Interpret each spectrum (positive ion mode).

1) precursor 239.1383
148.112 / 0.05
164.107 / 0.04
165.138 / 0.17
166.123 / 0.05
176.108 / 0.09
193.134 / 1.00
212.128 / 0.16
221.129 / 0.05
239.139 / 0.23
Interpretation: Ion formula C12H19N2O3+; adduct and structure open. Likely class: Carboxylic acids and derivatives. Observed at 26.2 min. Collision energy 35.
Annotated peaks: 239.139: C12H19N2O3+ precursor; 221.129: C12H17N2O2+ (H2O lost); 212.128: C11H18NO3+ (HCN lost); 193.134: C11H17N2O+ (CH2O2 lost); 176.108: C11H14NO+ (CH5NO2 lost); 166.123: C10H16NO+ (C2H3NO2 lost); 165.138: C10H17N2+ (C2H2O3 lost); 164.107: C10H14NO+ (C2H5NO2 lost); 148.112: C10H14N+ (C2H5NO3 lost)
Possible structures for C12H18N2O3 [M+H]+ (probability): O=C(O)C1C2CNCC(C2)C2CCCC(=O)N21, p=4%; 2-amino-6-(2-formyl-5-methylpyrrol-1-yl)hexanoic acid, Cc1ccc(C=O)n1CCCCC(N)C(=O)O (in silico), p=4%; O=C(O)C1CC2(CN1)CC1(CCCC1)NC2=O, p=3%; other, p=89%

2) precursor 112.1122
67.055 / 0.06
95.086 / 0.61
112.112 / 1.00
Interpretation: Ion formula C7H14N+; adduct and structure open. Observed at 26.3 min. Collision energy 35.
Annotated peaks: 112.112: C7H14N+ precursor; 95.086: C7H11+ (NH3 lost); 67.055: C5H7+ (C2H7N lost)

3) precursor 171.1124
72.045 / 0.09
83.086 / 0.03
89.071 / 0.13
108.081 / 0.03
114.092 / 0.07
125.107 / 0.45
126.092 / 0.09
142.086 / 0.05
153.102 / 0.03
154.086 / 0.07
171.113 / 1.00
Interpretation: Ion formula C8H15N2O2+; adduct and structure open. Observed at 26.3 min. Collision energy 35.
Annotated peaks: 171.113: C8H15N2O2+ precursor; 154.086: C8H12NO2+ (NH3 lost); 153.102: C8H13N2O+ (H2O lost); 142.086: C7H12NO2+ (CH3N lost); 126.092: C7H12NO+ (CH3NO lost); 125.107: C7H13N2+ (CH2O2 lost); 114.092: C6H12NO+ (C2H3NO lost); 108.081: C7H10N+ (CH5NO2 lost); 89.071: C3H9N2O+ (C5H6O lost); 83.086: C6H11+ (C2H4N2O2 lost); 72.045: C3H6NO+ (C5H9NO lost)

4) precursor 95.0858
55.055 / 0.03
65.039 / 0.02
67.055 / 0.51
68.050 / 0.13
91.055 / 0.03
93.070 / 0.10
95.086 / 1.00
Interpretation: Ion formula C7H11+; adduct and structure open. Observed at 26.4 min. Collision energy 35.
Annotated peaks: 95.086: C7H11+ precursor; 67.055: C5H7+ (C2H4 lost); 65.039: C5H5+ (C2H6 lost); 55.055: C4H7+ (C3H4 lost)

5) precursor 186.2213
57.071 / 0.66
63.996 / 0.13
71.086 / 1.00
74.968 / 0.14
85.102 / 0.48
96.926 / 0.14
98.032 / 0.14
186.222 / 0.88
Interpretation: Ion formula C12H28N+; adduct and structure open. Likely class: Organonitrogen compounds. Observed at 26.4 min. Collision energy 35.
Annotated peaks: 186.222: C12H28N+ precursor; 85.102: C6H13+ (C6H15N lost); 71.086: C5H11+ (C7H17N lost); 57.071: C4H9+ (C8H19N lost)

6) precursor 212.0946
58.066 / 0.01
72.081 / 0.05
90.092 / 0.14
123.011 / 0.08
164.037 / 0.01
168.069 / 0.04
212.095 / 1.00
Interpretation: Ion formula C7H18NO4S+; adduct and structure open. Likely class: Organic sulfonic acids and derivatives. Observed at 26.5 min. Collision energy 35.
Annotated peaks: 212.095: C7H18NO4S+ precursor; 168.069: C5H14NO3S+ (C2H4O lost); 164.037: C5H10NO3S+ (C2H8O lost); 123.011: C3H7O3S+ (C4H11NO lost); 90.092: C4H12NO+ (C3H6O3S lost); 72.081: C4H10N+ (C3H8O4S lost); 58.066: C3H8N+ (C4H10O4S lost)

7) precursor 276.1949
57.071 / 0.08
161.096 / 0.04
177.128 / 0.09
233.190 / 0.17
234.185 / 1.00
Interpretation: Ion formula C17H26NO2+; adduct and structure open. Observed at 26.5 min. Collision energy 35.
Annotated peaks: 234.185: C15H24NO+ (C2H2O lost); 233.190: C16H25O+ (HNCO lost); 177.128: C12H17O+ (C5H9NO lost); 161.096: C11H13O+ (C6H13NO lost); 57.071: C4H9+

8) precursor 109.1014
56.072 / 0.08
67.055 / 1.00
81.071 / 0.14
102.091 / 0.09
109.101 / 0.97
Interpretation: Ion formula C8H13+; adduct and structure open. Observed at 26.6 min. Collision energy 35.
Annotated peaks: 109.101: C8H13+ precursor; 81.071: C6H9+ (C2H4 lost); 67.055: C5H7+ (C3H6 lost)

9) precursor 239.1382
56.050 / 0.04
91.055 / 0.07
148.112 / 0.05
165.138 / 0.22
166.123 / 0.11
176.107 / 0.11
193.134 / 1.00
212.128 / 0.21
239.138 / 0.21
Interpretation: Ion formula C12H19N2O3+; adduct and structure open. Likely class: Carboxylic acids and derivatives. Observed at 26.6 min. Collision energy 35.
Annotated peaks: 239.138: C12H19N2O3+ precursor; 212.128: C11H18NO3+ (HCN lost); 193.134: C11H17N2O+ (CH2O2 lost); 176.107: C11H14NO+ (CH5NO2 lost); 166.123: C10H16NO+ (C2H3NO2 lost); 165.138: C10H17N2+ (C2H2O3 lost); 148.112: C10H14N+ (C2H5NO3 lost); 91.055: C7H7+ (C5H12N2O3 lost); 56.050: C3H6N+ (C9H13NO3 lost)
Possible structures for C12H18N2O3 [M+H]+ (probability): O=C(O)C1C2CNCC(C2)C2CCCC(=O)N21, p=4%; 2-amino-6-(2-formyl-5-methylpyrrol-1-yl)hexanoic acid, Cc1ccc(C=O)n1CCCCC(N)C(=O)O (in silico), p=4%; O=C(O)C1CC2(CN1)CC1(CCCC1)NC2=O, p=3%; other, p=89%

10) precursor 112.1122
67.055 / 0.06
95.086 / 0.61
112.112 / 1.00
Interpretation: Ion formula C7H14N+; adduct and structure open. Observed at 26.7 min. Collision energy 35.
Annotated peaks: 112.112: C7H14N+ precursor; 95.086: C7H11+ (NH3 lost); 67.055: C5H7+ (C2H7N lost)

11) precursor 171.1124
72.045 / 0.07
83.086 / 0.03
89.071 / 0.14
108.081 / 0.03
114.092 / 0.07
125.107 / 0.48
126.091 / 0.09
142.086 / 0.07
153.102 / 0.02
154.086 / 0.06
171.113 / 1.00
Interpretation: Ion formula C8H15N2O2+; adduct and structure open. Observed at 26.7 min. Collision energy 35.
Annotated peaks: 171.113: C8H15N2O2+ precursor; 154.086: C8H12NO2+ (NH3 lost); 153.102: C8H13N2O+ (H2O lost); 142.086: C7H12NO2+ (CH3N lost); 126.091: C7H12NO+ (CH3NO lost); 125.107: C7H13N2+ (CH2O2 lost); 114.092: C6H12NO+ (C2H3NO lost); 108.081: C7H10N+ (CH5NO2 lost); 89.071: C3H9N2O+ (C5H6O lost); 83.086: C6H11+ (C2H4N2O2 lost); 72.045: C3H6NO+ (C5H9NO lost)

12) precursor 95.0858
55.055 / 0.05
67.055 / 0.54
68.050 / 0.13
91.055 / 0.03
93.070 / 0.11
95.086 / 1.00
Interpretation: Ion formula C7H11+; adduct and structure open. Observed at 26.7 min. Collision energy 35.
Annotated peaks: 95.086: C7H11+ precursor; 67.055: C5H7+ (C2H4 lost); 55.055: C4H7+ (C3H4 lost)

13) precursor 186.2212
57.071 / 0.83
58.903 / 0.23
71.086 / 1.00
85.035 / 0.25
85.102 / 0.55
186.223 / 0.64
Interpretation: Ion formula C12H28N+; adduct and structure open. Likely class: Organonitrogen compounds. Observed at 26.8 min. Collision energy 35.
Annotated peaks: 186.223: C12H28N+ precursor; 85.102: C6H13+ (C6H15N lost); 71.086: C5H11+ (C7H17N lost); 57.071: C4H9+ (C8H19N lost)

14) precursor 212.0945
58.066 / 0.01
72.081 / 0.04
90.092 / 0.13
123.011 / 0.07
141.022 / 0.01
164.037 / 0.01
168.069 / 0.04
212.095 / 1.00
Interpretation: Ion formula C7H18NO4S+; adduct and structure open. Likely class: Organic sulfonic acids and derivatives. Observed at 26.9 min. Collision energy 35.
Annotated peaks: 212.095: C7H18NO4S+ precursor; 168.069: C5H14NO3S+ (C2H4O lost); 164.037: C5H10NO3S+ (C2H8O lost); 141.022: C3H9O4S+ (C4H9N lost); 123.011: C3H7O3S+ (C4H11NO lost); 90.092: C4H12NO+ (C3H6O3S lost); 72.081: C4H10N+ (C3H8O4S lost); 58.066: C3H8N+ (C4H10O4S lost)

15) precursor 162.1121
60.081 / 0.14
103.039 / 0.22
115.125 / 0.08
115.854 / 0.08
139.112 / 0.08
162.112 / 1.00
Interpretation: Ion formula C7H16NO3+; adduct and structure open. Observed at 26.9 min. Collision energy 35.
Annotated peaks: 162.112: C7H16NO3+ precursor; 103.039: C4H7O3+ (C3H9N lost); 60.081: C3H10N+ (C4H6O3 lost)

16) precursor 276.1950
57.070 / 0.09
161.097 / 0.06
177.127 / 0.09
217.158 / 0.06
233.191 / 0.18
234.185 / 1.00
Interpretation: Ion formula C17H26NO2+; adduct and structure open. Observed at 26.9 min. Collision energy 35.
Annotated peaks: 234.185: C15H24NO+ (C2H2O lost); 233.191: C16H25O+ (HNCO lost); 217.158: C15H21O+ (C2H5NO lost); 177.127: C12H17O+ (C5H9NO lost); 161.097: C11H13O+ (C6H13NO lost); 57.070: C4H9+

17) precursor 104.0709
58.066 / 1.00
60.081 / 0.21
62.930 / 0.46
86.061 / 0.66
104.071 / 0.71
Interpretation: Likely formula C4H9NO2 ([M+H]+, ion C4H10NO2+). Likely class: Carboxylic acids and derivatives. Observed at 27.0 min. Collision energy 35.
Annotated peaks: 104.071: C4H10NO2+ precursor; 86.061: C4H8NO+ (H2O lost); 60.081: C3H10N+ (CO2 lost); 58.066: C3H8N+ (CH2O2 lost)
Possible structures for C4H9NO2 [M+H]+ (probability): 3-aminoisobutanoic acid, CC(CN)C(=O)O, p=23%; other, p=77%

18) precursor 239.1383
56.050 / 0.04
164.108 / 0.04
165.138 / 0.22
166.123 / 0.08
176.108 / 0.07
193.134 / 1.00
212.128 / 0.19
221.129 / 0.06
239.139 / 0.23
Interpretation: Ion formula C12H19N2O3+; adduct and structure open. Likely class: Carboxylic acids and derivatives. Observed at 27.0 min. Collision energy 35.
Annotated peaks: 239.139: C12H19N2O3+ precursor; 221.129: C12H17N2O2+ (H2O lost); 212.128: C11H18NO3+ (HCN lost); 193.134: C11H17N2O+ (CH2O2 lost); 176.108: C11H14NO+ (CH5NO2 lost); 166.123: C10H16NO+ (C2H3NO2 lost); 165.138: C10H17N2+ (C2H2O3 lost); 164.108: C10H14NO+ (C2H5NO2 lost); 56.050: C3H6N+ (C9H13NO3 lost)
Possible structures for C12H18N2O3 [M+H]+ (probability): O=C(O)C1C2CNCC(C2)C2CCCC(=O)N21, p=4%; 2-amino-6-(2-formyl-5-methylpyrrol-1-yl)hexanoic acid, Cc1ccc(C=O)n1CCCCC(N)C(=O)O (in silico), p=4%; O=C(O)C1CC2(CN1)CC1(CCCC1)NC2=O, p=3%; other, p=89%

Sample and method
Source: Mus musculus
MS platform: Thermo Q Exactive Orbitrap
Method: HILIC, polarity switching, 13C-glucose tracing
Genotype: wild type
Material: placenta
Sample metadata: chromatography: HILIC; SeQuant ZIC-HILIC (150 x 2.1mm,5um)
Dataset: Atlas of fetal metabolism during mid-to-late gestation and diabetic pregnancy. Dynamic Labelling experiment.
